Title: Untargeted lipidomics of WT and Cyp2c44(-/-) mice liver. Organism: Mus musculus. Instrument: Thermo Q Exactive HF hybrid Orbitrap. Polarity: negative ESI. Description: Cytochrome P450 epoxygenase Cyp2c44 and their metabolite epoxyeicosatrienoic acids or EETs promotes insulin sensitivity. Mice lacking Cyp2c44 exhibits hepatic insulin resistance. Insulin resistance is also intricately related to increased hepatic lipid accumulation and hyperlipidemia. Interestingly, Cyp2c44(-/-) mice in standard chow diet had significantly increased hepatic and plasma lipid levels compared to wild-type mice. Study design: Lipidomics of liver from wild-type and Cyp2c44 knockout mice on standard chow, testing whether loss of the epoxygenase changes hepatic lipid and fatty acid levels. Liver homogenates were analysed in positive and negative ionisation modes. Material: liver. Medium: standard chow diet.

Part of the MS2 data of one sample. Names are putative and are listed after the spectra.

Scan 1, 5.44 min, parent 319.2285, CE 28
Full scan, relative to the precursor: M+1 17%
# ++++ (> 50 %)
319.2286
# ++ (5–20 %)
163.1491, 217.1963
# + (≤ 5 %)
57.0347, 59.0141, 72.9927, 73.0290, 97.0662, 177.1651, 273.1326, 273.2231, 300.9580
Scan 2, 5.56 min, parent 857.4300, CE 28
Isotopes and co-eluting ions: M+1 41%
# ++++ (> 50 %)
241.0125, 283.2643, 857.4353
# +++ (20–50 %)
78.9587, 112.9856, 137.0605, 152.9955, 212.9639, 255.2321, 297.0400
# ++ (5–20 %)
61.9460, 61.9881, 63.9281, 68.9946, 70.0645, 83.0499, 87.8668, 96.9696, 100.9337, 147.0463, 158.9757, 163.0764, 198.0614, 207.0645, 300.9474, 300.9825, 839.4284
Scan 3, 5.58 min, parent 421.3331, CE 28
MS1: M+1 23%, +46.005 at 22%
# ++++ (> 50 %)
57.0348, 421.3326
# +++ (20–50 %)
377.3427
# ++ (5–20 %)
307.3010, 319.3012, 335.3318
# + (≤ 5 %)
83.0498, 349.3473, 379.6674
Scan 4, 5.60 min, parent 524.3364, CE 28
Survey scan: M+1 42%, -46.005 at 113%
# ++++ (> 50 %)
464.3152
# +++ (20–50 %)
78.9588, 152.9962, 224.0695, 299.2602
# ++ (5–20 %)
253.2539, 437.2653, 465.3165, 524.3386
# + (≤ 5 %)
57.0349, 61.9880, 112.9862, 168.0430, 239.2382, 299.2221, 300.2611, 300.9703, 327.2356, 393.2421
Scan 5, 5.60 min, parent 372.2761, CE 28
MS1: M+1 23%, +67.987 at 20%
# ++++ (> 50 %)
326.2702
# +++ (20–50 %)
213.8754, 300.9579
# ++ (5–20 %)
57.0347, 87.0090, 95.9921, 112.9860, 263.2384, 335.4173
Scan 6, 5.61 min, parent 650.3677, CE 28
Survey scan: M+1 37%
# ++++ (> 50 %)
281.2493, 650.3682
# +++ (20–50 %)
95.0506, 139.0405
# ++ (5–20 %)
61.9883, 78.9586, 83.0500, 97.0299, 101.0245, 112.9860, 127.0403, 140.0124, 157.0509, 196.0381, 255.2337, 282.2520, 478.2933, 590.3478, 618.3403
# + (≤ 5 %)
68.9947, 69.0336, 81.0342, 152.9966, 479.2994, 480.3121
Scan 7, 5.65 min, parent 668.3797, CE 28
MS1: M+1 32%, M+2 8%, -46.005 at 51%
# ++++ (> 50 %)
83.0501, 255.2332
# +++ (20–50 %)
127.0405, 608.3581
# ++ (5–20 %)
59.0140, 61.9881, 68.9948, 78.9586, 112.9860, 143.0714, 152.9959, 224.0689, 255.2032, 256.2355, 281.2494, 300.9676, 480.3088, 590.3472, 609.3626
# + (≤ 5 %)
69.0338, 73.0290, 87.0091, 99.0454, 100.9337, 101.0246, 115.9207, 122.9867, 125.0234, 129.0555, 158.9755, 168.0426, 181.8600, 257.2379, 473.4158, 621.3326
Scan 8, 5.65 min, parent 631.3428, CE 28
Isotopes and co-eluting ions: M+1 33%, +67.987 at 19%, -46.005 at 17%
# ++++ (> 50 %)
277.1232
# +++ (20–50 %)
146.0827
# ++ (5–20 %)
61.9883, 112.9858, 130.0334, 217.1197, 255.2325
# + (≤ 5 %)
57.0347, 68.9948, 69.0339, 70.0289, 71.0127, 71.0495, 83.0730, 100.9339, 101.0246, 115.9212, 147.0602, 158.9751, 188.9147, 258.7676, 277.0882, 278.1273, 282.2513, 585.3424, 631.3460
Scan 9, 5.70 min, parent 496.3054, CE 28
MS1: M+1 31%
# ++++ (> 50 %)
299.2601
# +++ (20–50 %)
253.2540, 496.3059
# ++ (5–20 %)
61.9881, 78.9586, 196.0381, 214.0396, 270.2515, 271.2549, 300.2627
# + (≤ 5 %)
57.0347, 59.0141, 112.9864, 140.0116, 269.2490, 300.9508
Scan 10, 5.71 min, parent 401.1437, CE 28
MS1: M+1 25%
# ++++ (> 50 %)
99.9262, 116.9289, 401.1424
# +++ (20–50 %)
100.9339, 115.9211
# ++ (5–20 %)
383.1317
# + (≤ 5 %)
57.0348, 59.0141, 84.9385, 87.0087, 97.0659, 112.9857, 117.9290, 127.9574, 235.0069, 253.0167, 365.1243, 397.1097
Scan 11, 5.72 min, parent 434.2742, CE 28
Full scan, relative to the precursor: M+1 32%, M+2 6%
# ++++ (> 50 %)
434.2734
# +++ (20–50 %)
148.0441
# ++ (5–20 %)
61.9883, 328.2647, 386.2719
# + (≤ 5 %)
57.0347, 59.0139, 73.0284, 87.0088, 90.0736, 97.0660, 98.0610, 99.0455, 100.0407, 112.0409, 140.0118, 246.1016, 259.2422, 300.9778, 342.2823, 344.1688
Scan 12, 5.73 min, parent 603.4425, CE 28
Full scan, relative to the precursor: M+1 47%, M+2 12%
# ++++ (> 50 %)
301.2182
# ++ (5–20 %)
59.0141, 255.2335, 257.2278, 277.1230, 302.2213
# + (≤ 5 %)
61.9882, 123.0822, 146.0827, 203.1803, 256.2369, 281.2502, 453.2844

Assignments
1 (319.2285): The ion is C20H31O3-.
2 (857.4300): No confident match or formula.
3 (421.3331): Likely formula C26H46O4 ([M-H]-, ion C26H45O4-).
4 (524.3364): The ion is C25H51NO8P-. Confidence 0.99.
5 (372.2761): The ion is C20H38NO5-.
6 (650.3677): The ion is C31H57NO11P-.
7 (668.3797): The ion is C31H59NO12P-. Confidence 0.99.
8 (631.3428): Unknown.
9 (496.3054): The ion is C23H47NO8P-.
10 (401.1437): Not annotated.
11 (434.2742): Fragment formulas: 386.2719 C24H36NO3-, 328.2647 C22H34NO-, 148.0441 C5H10NO2S-. The ion is C25H40NO3S-. Confidence 1.00.
12 (603.4425): The ion is C40H59O4-.
